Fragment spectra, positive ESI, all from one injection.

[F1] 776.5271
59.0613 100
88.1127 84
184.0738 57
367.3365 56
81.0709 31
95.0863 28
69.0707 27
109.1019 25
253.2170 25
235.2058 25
phosphatidylcholine; PC 36:7; C44H74NO8P; [M+H]+. Sum composition; the individual chains are not resolved. tR 904 s.
Peaks:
- 367.3365: C27H43+
- 253.2170: C16H29O2+
- 235.2058: C16H27O+
- 109.1019: C8H13+
- 95.0863: C7H11+
- 88.1127: C5H14N+
- 81.0709: C6H9+
- 69.0707: C5H9+

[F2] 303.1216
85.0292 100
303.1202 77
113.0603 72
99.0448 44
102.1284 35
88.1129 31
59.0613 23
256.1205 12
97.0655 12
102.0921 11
The ion is C15H20NaO5+. This ion alone may not settle the call. Estimated probability 0.93. tR 109 s.
Peaks:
- 303.1202: C15H20NaO5+ (precursor)
- 113.0603: C6H9O2+ (loss of C9H11NaO3)
- 99.0448: C5H7O2+
- 97.0655: C6H9O+
- 85.0292: C4H5O2+

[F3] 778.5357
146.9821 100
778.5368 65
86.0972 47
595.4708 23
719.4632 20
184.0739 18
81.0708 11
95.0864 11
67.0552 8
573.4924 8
The ion is C42H78NNaO8P+. Likely class: Glycerophospholipids. Estimated probability 0.94. tR 696 s.
Peaks:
- 778.5368: C42H78NNaO8P+ (precursor)
- 719.4632: C39H69NaO8P+ (loss of C3H9N)
- 146.9821: C2H5NaO4P+
- 95.0864: C7H11+
- 86.0972: C5H12N+
- 81.0708: C6H9+
- 67.0552: C5H7+

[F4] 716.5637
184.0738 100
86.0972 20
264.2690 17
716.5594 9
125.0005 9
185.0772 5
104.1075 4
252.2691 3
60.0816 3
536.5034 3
C40H79NO7P+; most likely C40H78NO7P as [M+H]+. No structure assigned. Estimated probability 0.95. tR 732 s.
Peaks:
- 716.5594: C40H79NO7P+ (precursor)
- 264.2690: C18H34N+
- 125.0005: C2H6O4P+
- 86.0972: C5H12N+

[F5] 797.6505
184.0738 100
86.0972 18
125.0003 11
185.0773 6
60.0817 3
The ion is C46H90N2O6P+. Likely class: Sphingolipids. Estimated probability 0.98. tR 794 s.
Peaks:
- 86.0972: C5H12N+

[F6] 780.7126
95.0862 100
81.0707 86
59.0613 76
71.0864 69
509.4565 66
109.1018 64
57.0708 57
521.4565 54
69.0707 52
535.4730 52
C48H94NO6+; most likely C48H90O6 as [M+NH4]+. No structure assigned. Likely class: Glycerolipids. Estimated probability 0.99. tR 958 s.
Peaks:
- 535.4730: C34H63O4+
- 521.4565: C33H61O4+
- 509.4565: C32H61O4+
- 109.1018: C8H13+
- 95.0862: C7H11+
- 81.0707: C6H9+
- 71.0864: C5H11+
- 69.0707: C5H9+
- 57.0708: C4H9+

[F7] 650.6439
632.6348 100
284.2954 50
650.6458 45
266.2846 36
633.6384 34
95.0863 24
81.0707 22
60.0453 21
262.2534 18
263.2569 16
The ion is C42H84NO3+. Estimated probability 1.00. tR 883 s.
Peaks:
- 650.6458: C42H84NO3+ (precursor)
- 632.6348: C42H82NO2+ (loss of H2O)
- 284.2954: C18H38NO+
- 266.2846: C18H36N+
- 262.2534: C18H32N+
- 95.0863: C7H11+
- 81.0707: C6H9+
- 60.0453: C2H6NO+

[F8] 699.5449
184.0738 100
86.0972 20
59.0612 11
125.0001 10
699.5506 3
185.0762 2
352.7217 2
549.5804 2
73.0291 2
SM 34:3;O2, C39H75N2O6P, [M+H]+; sphingomyelin by its class-specific fragments. tR 533 s.
Peaks:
- 699.5506: C39H76N2O6P+ (precursor)
- 86.0972: C5H12N+
- 59.0612: C2H7N2+

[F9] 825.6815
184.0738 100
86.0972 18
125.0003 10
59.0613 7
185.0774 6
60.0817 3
The ion is C48H94N2O6P+. Estimated probability 0.99. tR 820 s.
Peaks:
- 86.0972: C5H12N+
- 59.0613: C2H7N2+

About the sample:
Species: Homo sapiens
Instrument: Q-Exactive
Preparation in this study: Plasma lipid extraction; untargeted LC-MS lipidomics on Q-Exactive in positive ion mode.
Material: plasma
Method: positive mode LC-MS, Q-Exactive
Clinical group: normal control
Project: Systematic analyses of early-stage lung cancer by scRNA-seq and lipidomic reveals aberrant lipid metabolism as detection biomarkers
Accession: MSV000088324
